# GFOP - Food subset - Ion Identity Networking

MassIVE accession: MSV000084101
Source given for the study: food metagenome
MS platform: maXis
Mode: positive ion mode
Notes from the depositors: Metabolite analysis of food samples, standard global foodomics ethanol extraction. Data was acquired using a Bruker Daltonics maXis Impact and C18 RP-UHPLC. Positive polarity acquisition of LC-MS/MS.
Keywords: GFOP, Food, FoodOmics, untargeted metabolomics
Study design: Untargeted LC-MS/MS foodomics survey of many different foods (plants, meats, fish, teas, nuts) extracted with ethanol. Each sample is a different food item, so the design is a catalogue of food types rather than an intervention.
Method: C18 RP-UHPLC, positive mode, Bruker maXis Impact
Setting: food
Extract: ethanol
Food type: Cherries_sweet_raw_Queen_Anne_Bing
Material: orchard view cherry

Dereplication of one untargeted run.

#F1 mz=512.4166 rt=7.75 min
strong (>30%): 133.086 [C6H13O3+] 327.203 [C14H31O8+] 89.060 [C4H9O2+]
medium (5-30%): 177.112 [C8H17O4+] 134.090 328.205 221.140 283.173 239.150 [C10H23O6+]
weak (<5%): 195.125
-> Likely formula C26H54O8 ([M+NH4]+, ion C26H58NO8+). Class: Organooxygen compounds.
Ranked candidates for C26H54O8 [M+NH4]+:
Dodecylheptaglycol, CCCCCCCCCCCCOCCOCCOCCOCCOCCOCCOCCO 0.38
CCCCCCCCCCC(C)OCCOCCOCCOCCOCCOCCOCCO (in silico) 0.04
CCCCCCCC(CCCC)OCCOCCOCCOCCOCCOCCOCCO 0.04
other 0.54

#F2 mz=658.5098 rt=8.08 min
strong (>30%): 133.086 [C6H13O3+] 459.281 [C20H43O11+] 177.112 [C8H17O4+] 89.059 [C4H9O2+]
medium (5-30%): 460.279 658.512 [C33H72NO11+ (precursor)] 221.137 415.256 90.064
weak (<5%): 265.163
-> Likely formula C33H68O11 ([M+NH4]+, ion C33H72NO11+). Class: Organooxygen compounds.
Ranked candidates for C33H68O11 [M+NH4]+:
CCCCCCCCCCCC(C)OCCOCCOCCOCCOCCOCCOCCOCCOCCOCCO 0.13
C13-Alcohol-10-ethoxylate, CCCCCCCCCCCCCOCCOCCOCCOCCOCCOCCOCCOCCOCCOCCO 0.11
other 0.76

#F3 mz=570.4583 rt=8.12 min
strong (>30%): 133.086 [C6H13O3+] 371.230 89.060 [C4H9O2+] 177.112 [C8H17O4+]
medium (5-30%): 372.231 327.202 [C14H31O8+] 221.139 [C10H21O5+]
weak (<5%): 283.177 178.115 134.088
-> Likely formula C29H60O9 ([M+NH4]+, ion C29H64NO9+). Class: Organooxygen compounds.
Ranked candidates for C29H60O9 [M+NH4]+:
CCCCCCCCCCCC(C)OCCOCCOCCOCCOCCOCCOCCOCCO 0.26
CCCCCCCCCCCCCOCCOCCOCCOCCOCCOCCOCCOCCO 0.14
CCCCCCCCCCC(CC)OCCOCCOCCOCCOCCOCCOCCOCCO (in silico) 0.04
CCCCCCC(CCCCCC)OCCOCCOCCOCCOCCOCCOCCOCCO (in silico) 0.03
other 0.53

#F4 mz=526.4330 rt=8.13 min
strong (>30%): 133.087 327.203 [C14H31O8+] 89.060 177.112
medium (5-30%): 134.089 328.208 283.178 239.151 221.140 178.119
-> Likely formula C27H56O8 ([M+NH4]+, ion C27H60NO8+). Class: Organooxygen compounds.
Ranked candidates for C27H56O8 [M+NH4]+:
CCCCCCCCCCCCCOCCOCCOCCOCCOCCOCCOCCO 0.19
CCCCCCCCCCCC(C)OCCOCCOCCOCCOCCOCCOCCO (in silico) 0.10
other 0.71

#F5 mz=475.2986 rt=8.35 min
strong (>30%): 363.173 [C20H28O4P+] 307.111 [C16H20O4P+] 251.048
medium (5-30%): 364.179 [C20H29O4P+•] 308.114 252.053 250.988
weak (<5%): 419.232
-> Likely formula C28H43O4P ([M+H]+, ion C28H44O4P+).
Ranked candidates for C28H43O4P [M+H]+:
bis(2,4-ditert-butylphenyl) hydrogen phosphate, CC(C)(C)c1ccc(OP(=O)(O)Oc2ccc(C(C)(C)C)cc2C(C)(C)C)c(C(C)(C)C)c1 0.30
bis(2,6-ditert-butylphenyl) hydrogen phosphate, CC(C)(C)c1cccc(C(C)(C)C)c1OP(=O)(O)Oc1c(C(C)(C)C)cccc1C(C)(C)C 0.07
CC(C)(C)CC(C)(C)c1ccc(OP(=O)(O)Oc2ccc(C(C)(C)CC(C)(C)C)cc2)cc1 0.04
bis(3,5-ditert-butylphenyl) hydrogen phosphate, CC(C)(C)c1cc(OP(=O)(O)Oc2cc(C(C)(C)C)cc(C(C)(C)C)c2)cc(C(C)(C)C)c1 0.03
other 0.56

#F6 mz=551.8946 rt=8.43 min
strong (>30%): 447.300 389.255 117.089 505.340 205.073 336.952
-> Unknown.

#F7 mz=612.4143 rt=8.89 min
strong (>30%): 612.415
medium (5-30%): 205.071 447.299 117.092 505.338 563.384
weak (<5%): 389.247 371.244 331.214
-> No confident match or formula.

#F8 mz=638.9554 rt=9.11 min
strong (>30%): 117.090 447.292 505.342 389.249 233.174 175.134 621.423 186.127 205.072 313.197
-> Unknown.

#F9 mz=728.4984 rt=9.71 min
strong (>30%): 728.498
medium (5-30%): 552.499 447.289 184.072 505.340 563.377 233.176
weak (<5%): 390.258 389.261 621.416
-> Unassigned.

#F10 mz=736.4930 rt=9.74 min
strong (>30%): 595.474 [C39H63O4+] 596.477
medium (5-30%): 184.074 [C5H15NO4P+] 597.481 304.265 [C20H34NO+] 261.222 [C18H29O+] 121.101 [C9H13+] 335.261
weak (<5%): 149.134 205.068
-> Composition C41H71NO8P+; not identified further. Class: Glycerophospholipids.

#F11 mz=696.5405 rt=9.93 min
strong (>30%): 262.254 [C18H32N+]
medium (5-30%): 516.478 [C34H62NO2+] 263.257 250.254 280.265 [C18H34NO+] 518.492 [C34H64NO2+] 696.544 [C40H74NO8+ (precursor)] 517.482 504.481 519.501
-> Likely formula C40H73NO8 ([M+H]+, ion C40H74NO8+). Class: Sphingolipids.

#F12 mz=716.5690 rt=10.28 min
strong (>30%): 264.270 [C18H34N+]
medium (5-30%): 518.496 [C34H64NO2+] 265.273 252.270 [C17H34N+] 536.506 [C34H66NO3+] 282.280 [C18H36NO+] 519.497 537.507 506.495 [C33H64NO2+] 520.509 [C34H66NO2+]
-> Likely formula C40H77NO9 ([M+H]+, ion C40H78NO9+). Class: Sphingolipids.

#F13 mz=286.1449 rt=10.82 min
strong (>30%): 201.055 [C12H9O3+] 135.044 [C8H7O2+]
medium (5-30%): 228.895 171.045 143.049 [C10H7O+] 233.899 286.146 [C17H20NO3+ (precursor)] 210.887 238.880 202.060
-> Composition C17H20NO3+; not identified further. Class: Benzodioxoles.

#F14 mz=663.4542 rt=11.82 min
strong (>30%): 495.268 [C30H40O4P+] 551.330 [C34H48O4P+] 607.393 [C38H56O4P+] 496.272 439.207
medium (5-30%): 552.332 663.458 [C42H64O4P+ (precursor)] 608.396 440.207 553.336
-> Level 2: Tris(2,4-di-tert-butylphenyl)phosphate | C42H63O4P | [M+H]+ | CC(C)(C)c1ccc(OP(=O)(Oc2ccc(C(C)(C)C)cc2C(C)(C)C)Oc2ccc(C(C)(C)C)cc2C(C)(C)C)c(C(C)(C)C)c1. Class: Organic acids and derivatives / Organic phosphoric acids and derivatives.
